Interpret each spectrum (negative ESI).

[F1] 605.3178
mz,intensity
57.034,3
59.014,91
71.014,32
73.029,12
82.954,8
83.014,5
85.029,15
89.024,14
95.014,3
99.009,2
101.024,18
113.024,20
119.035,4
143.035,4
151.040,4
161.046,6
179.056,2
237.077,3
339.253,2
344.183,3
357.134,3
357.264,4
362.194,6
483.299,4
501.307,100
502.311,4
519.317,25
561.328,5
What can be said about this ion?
The ion is C29H49O13-. (p = 0.93). Collision energy 27.5.
Annotated peaks: 561.328 C28H49O11- (CO2 lost) | 519.317 C26H47O10- (C3H2O3 lost) | 501.307 C26H45O9- | 161.046 C6H9O5- | 151.040 C8H7O3- | 119.035 C4H7O4- | 113.024 C5H5O3- | 101.024 C4H5O3- | 89.024 C3H5O3- | 85.029 C4H5O2- | 83.014 C4H3O2- | 73.029 C3H5O2- | 71.014 C3H3O2- | 59.014 C2H3O2-

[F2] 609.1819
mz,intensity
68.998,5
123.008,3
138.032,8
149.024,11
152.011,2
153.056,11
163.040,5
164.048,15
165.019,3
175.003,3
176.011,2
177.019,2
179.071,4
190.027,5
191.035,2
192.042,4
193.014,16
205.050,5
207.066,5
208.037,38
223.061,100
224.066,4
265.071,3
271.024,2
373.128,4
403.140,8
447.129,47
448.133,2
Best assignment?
Ion C28H33O15-, likely [M-H]- of C28H34O15; structure open. (p = 0.99). Collision energy 27.5.
Annotated peaks: 447.129 C22H23O10- | 403.140 C21H23O8- | 223.061 C11H11O5- | 208.037 C10H8O5-• | 207.066 C11H11O4- | 205.050 C11H9O4- | 193.014 C9H5O5- | 179.071 C10H11O3- | 164.048 C9H8O3-• | 163.040 C9H7O3- | 153.056 C8H9O3- | 149.024 C8H5O3- | 68.998 C3HO2-

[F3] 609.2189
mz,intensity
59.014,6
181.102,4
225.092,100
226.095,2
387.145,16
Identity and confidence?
The ion is C29H37O14-. (p = 0.93). Collision energy 27.5.
Annotated peaks: 387.145 C21H23O7- | 225.092 C15H13O2- | 59.014 C2H3O2-

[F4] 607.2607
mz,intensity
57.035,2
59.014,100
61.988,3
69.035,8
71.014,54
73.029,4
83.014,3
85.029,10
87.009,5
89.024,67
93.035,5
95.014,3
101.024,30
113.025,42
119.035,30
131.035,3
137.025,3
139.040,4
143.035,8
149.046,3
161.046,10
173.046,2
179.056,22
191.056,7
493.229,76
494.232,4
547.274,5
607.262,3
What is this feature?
The ion is C27H43O15-. (p = 1.00). Collision energy 27.5.
Annotated peaks: 607.262 C27H43O15- (precursor) | 493.229 C22H37O12- | 191.056 C7H11O6- | 179.056 C6H11O6- | 161.046 C6H9O5- | 143.035 C6H7O4- | 119.035 C4H7O4- | 113.025 C5H5O3- | 101.024 C4H5O3- | 93.035 C6H5O- | 89.024 C3H5O3- | 87.009 C3H3O3- | 85.029 C4H5O2- | 71.014 C3H3O2- | 69.035 C4H5O- | 59.014 C2H3O2-

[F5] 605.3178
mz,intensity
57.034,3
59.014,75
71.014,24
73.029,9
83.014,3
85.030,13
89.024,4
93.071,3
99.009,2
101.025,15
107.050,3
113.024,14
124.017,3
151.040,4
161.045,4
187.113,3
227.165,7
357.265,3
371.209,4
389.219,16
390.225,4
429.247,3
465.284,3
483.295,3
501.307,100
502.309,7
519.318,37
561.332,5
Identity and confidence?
Ion C29H49O13-, likely [M-H]- of C29H50O13; structure open. (p = 0.90). Collision energy 27.5.
Annotated peaks: 519.318 C26H47O10- (C3H2O3 lost) | 501.307 C26H45O9- | 389.219 C19H33O8- | 227.165 C13H23O3- | 161.045 C6H9O5- | 113.024 C5H5O3- | 101.025 C4H5O3- | 85.030 C4H5O2- | 73.029 C3H5O2- | 71.014 C3H3O2- | 59.014 C2H3O2-

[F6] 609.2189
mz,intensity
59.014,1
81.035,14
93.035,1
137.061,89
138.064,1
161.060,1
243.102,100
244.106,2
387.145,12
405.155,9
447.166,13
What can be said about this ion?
Ion C29H37O14-, likely [M-H]- of C29H38O14; structure open. (p = 0.98). Collision energy 27.5.
Annotated peaks: 447.166 C23H27O9- | 405.155 C21H25O8- | 387.145 C21H23O7- | 243.102 C15H15O3- | 137.061 C8H9O2- | 81.035 C5H5O-

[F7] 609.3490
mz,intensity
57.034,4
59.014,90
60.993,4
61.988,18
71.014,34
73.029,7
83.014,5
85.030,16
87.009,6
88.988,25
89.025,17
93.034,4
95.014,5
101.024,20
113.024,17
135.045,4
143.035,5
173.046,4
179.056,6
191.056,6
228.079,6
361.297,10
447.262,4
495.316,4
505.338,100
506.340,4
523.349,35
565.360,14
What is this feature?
The ion is C29H53O13-. (p = 0.95). Collision energy 27.5.
Annotated peaks: 565.360 C28H53O11- (CO2 lost) | 523.349 C26H51O10- (C3H2O3 lost) | 505.338 C26H49O9- | 361.297 C20H41O5- | 191.056 C7H11O6- | 179.056 C6H11O6- | 173.046 C7H9O5- | 143.035 C6H7O4- | 135.045 C8H7O2- | 113.024 C5H5O3- | 101.024 C4H5O3- | 95.014 C5H3O2- | 89.025 C3H5O3- | 88.988 C2HO4- | 87.009 C3H3O3- | 85.030 C4H5O2- | 83.014 C4H3O2- | 73.029 C3H5O2- | 71.014 C3H3O2- | 59.014 C2H3O2- | 57.034 C3H5O-

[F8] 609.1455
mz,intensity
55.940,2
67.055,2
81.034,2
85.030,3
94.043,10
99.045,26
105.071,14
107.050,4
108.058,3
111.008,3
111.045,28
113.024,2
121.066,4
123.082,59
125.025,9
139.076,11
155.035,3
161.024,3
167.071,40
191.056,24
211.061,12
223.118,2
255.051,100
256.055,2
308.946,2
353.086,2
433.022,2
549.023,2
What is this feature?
Best ion formula, uncertain: C27H29O16-. (p = 0.89). Collision energy 27.5.
Annotated peaks: 255.051 C11H11O7- | 211.061 C10H11O5- | 191.056 C7H11O6- | 167.071 C9H11O3- | 139.076 C8H11O2- | 125.025 C6H5O3- | 123.082 C8H11O- | 121.066 C8H9O- | 111.045 C6H7O2- | 105.071 C8H9- | 99.045 C5H7O2-

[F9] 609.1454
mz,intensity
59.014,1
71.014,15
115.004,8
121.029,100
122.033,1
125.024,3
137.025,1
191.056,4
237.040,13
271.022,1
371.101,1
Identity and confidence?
The ion is C27H29O16-. (p = 0.99). Collision energy 27.5.
Annotated peaks: 237.040 C11H9O6- | 121.029 C7H5O2- | 115.004 C4H3O4- | 71.014 C3H3O2-

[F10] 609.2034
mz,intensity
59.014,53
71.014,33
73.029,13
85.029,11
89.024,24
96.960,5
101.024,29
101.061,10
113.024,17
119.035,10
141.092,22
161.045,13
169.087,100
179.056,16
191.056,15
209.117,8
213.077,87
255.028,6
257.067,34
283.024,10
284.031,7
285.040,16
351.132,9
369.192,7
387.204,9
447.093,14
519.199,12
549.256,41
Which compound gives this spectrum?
Best ion formula, uncertain: C25H37O17-. (p = 0.84). Collision energy 27.5.
Annotated peaks: 387.204 C19H31O8- | 369.192 C19H29O7- | 285.040 C15H9O6- | 257.067 C11H13O7- | 213.077 C10H13O5- | 209.117 C12H17O3- | 191.056 C7H11O6- | 179.056 C6H11O6- | 169.087 C9H13O3- | 161.045 C6H9O5- | 141.092 C8H13O2- | 119.035 C4H7O4- | 113.024 C5H5O3- | 101.061 C5H9O2- | 101.024 C4H5O3- | 89.024 C3H5O3- | 85.029 C4H5O2- | 73.029 C3H5O2- | 71.014 C3H3O2- | 59.014 C2H3O2-

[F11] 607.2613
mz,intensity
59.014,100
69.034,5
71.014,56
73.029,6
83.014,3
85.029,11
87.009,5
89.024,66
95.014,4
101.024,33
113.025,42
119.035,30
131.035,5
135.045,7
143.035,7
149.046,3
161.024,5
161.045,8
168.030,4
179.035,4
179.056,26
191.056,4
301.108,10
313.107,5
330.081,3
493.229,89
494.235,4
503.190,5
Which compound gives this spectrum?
The ion is C27H43O15-. (p = 1.00). Collision energy 27.5.
Annotated peaks: 493.229 C22H37O12- | 313.107 C18H17O5- | 301.108 C17H17O5- | 191.056 C7H11O6- | 179.056 C6H11O6- | 161.045 C6H9O5- | 161.024 C9H5O3- | 143.035 C6H7O4- | 135.045 C8H7O2- | 131.035 C5H7O4- | 119.035 C4H7O4- | 113.025 C5H5O3- | 101.024 C4H5O3- | 89.024 C3H5O3- | 87.009 C3H3O3- | 85.029 C4H5O2- | 73.029 C3H5O2- | 71.014 C3H3O2- | 69.034 C4H5O- | 59.014 C2H3O2-

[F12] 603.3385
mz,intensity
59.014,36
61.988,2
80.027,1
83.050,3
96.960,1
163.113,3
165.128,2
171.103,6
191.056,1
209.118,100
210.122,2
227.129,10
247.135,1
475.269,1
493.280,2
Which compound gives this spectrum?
Formula only (level 4): ion C30H51O12-; adduct uncertain. Collision energy 27.5.
Annotated peaks: 227.129 C12H19O4- | 209.118 C12H17O3- | 171.103 C9H15O3- | 59.014 C2H3O2-

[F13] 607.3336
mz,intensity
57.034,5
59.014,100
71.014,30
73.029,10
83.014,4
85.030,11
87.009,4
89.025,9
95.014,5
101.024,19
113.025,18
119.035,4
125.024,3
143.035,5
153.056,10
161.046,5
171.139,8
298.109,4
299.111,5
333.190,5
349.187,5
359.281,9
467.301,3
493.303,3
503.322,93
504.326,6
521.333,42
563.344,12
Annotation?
Ion C29H51O13-, likely [M-H]- of C29H52O13; structure open. (p = 0.92). Collision energy 27.5.
Annotated peaks: 563.344 C28H51O11- (CO2 lost) | 521.333 C26H49O10- (C3H2O3 lost) | 503.322 C26H47O9- | 359.281 C20H39O5- | 349.187 C16H29O8- | 171.139 C10H19O2- | 161.046 C6H9O5- | 153.056 C8H9O3- | 143.035 C6H7O4- | 119.035 C4H7O4- | 113.025 C5H5O3- | 101.024 C4H5O3- | 95.014 C5H3O2- | 89.025 C3H5O3- | 85.030 C4H5O2- | 73.029 C3H5O2- | 71.014 C3H3O2- | 59.014 C2H3O2- | 57.034 C3H5O-

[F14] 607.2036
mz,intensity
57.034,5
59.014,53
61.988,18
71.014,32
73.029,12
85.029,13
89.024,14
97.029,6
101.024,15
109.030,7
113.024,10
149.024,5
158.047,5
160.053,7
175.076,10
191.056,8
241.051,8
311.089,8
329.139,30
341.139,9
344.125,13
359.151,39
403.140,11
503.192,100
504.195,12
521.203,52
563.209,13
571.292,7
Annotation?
The ion is C29H35O14-. (p = 1.00). Collision energy 27.5.
Annotated peaks: 521.203 C26H33O11- (C3H2O3 lost) | 503.192 C26H31O10- | 403.140 C21H23O8- | 359.151 C20H23O6- | 341.139 C20H21O5- | 329.139 C19H21O5- | 241.051 C14H9O4- | 191.056 C7H11O6- | 175.076 C11H11O2- | 149.024 C8H5O3- | 113.024 C5H5O3- | 109.030 C6H5O2- | 101.024 C4H5O3- | 97.029 C5H5O2- | 89.024 C3H5O3- | 85.029 C4H5O2- | 73.029 C3H5O2- | 71.014 C3H3O2- | 59.014 C2H3O2- | 57.034 C3H5O-

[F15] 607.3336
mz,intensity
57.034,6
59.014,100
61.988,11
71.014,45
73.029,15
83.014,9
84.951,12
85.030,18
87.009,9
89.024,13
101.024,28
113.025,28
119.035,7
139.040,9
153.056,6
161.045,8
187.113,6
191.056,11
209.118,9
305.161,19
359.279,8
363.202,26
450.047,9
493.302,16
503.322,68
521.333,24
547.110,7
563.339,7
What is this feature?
The ion is C29H51O13-. (p = 0.95). Collision energy 27.5.
Annotated peaks: 521.333 C26H49O10- (C3H2O3 lost) | 503.322 C26H47O9- | 493.302 C24H45O10- | 363.202 C17H31O8- | 359.279 C20H39O5- | 305.161 C14H25O7- | 209.118 C12H17O3- | 191.056 C7H11O6- | 187.113 C13H15O- | 161.045 C6H9O5- | 153.056 C8H9O3- | 139.040 C7H7O3- | 119.035 C4H7O4- | 113.025 C5H5O3- | 101.024 C4H5O3- | 89.024 C3H5O3- | 87.009 C3H3O3- | 85.030 C4H5O2- | 83.014 C4H3O2- | 73.029 C3H5O2- | 71.014 C3H3O2- | 59.014 C2H3O2- | 57.034 C3H5O-

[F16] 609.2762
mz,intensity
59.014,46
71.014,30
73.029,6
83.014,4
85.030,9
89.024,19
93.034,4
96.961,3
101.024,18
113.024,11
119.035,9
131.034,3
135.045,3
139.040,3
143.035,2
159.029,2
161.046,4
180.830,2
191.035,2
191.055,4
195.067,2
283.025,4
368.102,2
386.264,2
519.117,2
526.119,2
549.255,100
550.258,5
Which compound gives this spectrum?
The ion is C27H45O15-. (p = 0.99). Collision energy 27.5.
Annotated peaks: 549.255 C25H41O13- (C2H4O2 lost) | 191.055 C7H11O6- | 119.035 C4H7O4- | 113.024 C5H5O3- | 101.024 C4H5O3- | 89.024 C3H5O3- | 85.030 C4H5O2- | 83.014 C4H3O2- | 73.029 C3H5O2- | 71.014 C3H3O2- | 59.014 C2H3O2-

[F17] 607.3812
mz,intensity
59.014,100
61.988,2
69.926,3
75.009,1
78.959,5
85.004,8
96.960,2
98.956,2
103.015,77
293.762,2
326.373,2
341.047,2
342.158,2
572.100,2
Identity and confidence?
No confident match or formula. Collision energy 27.5.

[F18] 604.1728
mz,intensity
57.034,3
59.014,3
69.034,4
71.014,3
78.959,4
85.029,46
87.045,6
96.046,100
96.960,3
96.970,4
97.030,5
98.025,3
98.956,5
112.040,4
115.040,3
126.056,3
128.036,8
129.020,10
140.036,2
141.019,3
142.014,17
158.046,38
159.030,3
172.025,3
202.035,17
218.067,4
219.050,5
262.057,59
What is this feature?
Ion C21H34NO19-, likely [M-H]- of C21H35NO19; structure open. (p = 0.95). Collision energy 27.5.
Annotated peaks: 262.057 C9H12NO8- | 219.050 C8H11O7- | 202.035 C7H8NO6- | 158.046 C6H8NO4- | 142.014 C5H4NO4- | 129.020 C5H5O4- | 128.036 C5H6NO3- | 97.030 C5H5O2- | 96.046 C5H6NO- | 87.045 C4H7O2- | 85.029 C4H5O2-

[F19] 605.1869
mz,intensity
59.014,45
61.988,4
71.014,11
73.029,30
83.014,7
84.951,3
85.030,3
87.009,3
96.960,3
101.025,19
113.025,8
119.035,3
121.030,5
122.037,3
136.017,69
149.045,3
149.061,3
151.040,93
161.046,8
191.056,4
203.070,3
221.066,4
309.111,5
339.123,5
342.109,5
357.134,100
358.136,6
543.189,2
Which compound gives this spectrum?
Ion C29H33O14-, likely [M-H]- of C29H34O14; structure open. Class: Lignan glycosides. (p = 0.97). Collision energy 27.5.
Possible structures for C29H34O14 [M-H]- (probability): COc1cc(C2OCC3C(c4ccc(OC5OC(COC(=O)CC(=O)O)C(O)C(O)C5O)c(OC)c4)OCC23)ccc1O (in silico) 22% | other 78%
Annotated peaks: 357.134 C20H21O6- | 339.123 C20H19O5- | 191.056 C7H11O6- | 161.046 C6H9O5- | 151.040 C8H7O3- | 136.017 C7H4O3-• | 121.030 C7H5O2- | 113.025 C5H5O3- | 101.025 C4H5O3- | 83.014 C4H3O2- | 73.029 C3H5O2- | 71.014 C3H3O2- | 59.014 C2H3O2-

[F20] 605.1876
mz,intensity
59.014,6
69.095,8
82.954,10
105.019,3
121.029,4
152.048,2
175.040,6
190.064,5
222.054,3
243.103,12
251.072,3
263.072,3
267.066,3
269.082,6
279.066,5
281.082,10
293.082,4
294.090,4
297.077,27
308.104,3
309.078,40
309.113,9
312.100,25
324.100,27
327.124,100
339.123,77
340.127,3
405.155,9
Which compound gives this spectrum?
Ion C29H33O14-, likely [M-H]- of C29H34O14; structure open. (p = 0.96). Collision energy 27.5.
Annotated peaks: 405.155 C21H25O8- | 339.123 C20H19O5- | 327.124 C19H19O5- | 324.100 C19H16O5-• | 312.100 C18H16O5-• | 309.113 C19H17O4- | 309.078 C18H13O5- | 297.077 C17H13O5- | 281.082 C17H13O4- | 279.066 C17H11O4- | 269.082 C16H13O4- | 243.103 C15H15O3- | 175.040 C10H7O3- | 121.029 C7H5O2- | 59.014 C2H3O2-

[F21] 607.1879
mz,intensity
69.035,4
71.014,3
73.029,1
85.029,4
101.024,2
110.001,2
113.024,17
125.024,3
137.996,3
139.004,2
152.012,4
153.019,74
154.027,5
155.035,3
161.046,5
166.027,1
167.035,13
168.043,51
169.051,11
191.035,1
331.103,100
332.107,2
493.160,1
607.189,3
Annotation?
Best ion formula, uncertain: C25H35O17-. (p = 0.80). Collision energy 27.5.
Annotated peaks: 607.189 C25H35O17- (precursor) | 331.103 C14H19O9- | 169.051 C8H9O4- | 168.043 C8H8O4-• | 167.035 C8H7O4- | 161.046 C6H9O5- | 153.019 C7H5O4- | 113.024 C5H5O3- | 85.029 C4H5O2-

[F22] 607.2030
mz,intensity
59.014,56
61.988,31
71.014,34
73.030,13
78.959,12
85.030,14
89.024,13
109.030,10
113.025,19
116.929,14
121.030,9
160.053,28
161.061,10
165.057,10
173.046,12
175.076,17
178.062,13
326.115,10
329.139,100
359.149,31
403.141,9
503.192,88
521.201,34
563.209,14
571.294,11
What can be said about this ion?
The ion is C29H35O14-. (p = 1.00). Collision energy 27.5.
Annotated peaks: 503.192 C26H31O10- | 403.141 C21H23O8- | 359.149 C20H23O6- | 329.139 C19H21O5- | 175.076 C11H11O2- | 173.046 C7H9O5- | 161.061 C10H9O2- | 160.053 C10H8O2-• | 121.030 C7H5O2- | 113.025 C5H5O3- | 109.030 C6H5O2- | 89.024 C3H5O3- | 85.030 C4H5O2- | 73.030 C3H5O2- | 71.014 C3H3O2- | 59.014 C2H3O2-

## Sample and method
Study organism: Stemona japonica
Instrument: Q Exactive
Data set: Reference metabolome of Stemona japonica, several tissues, redundant spectra removed
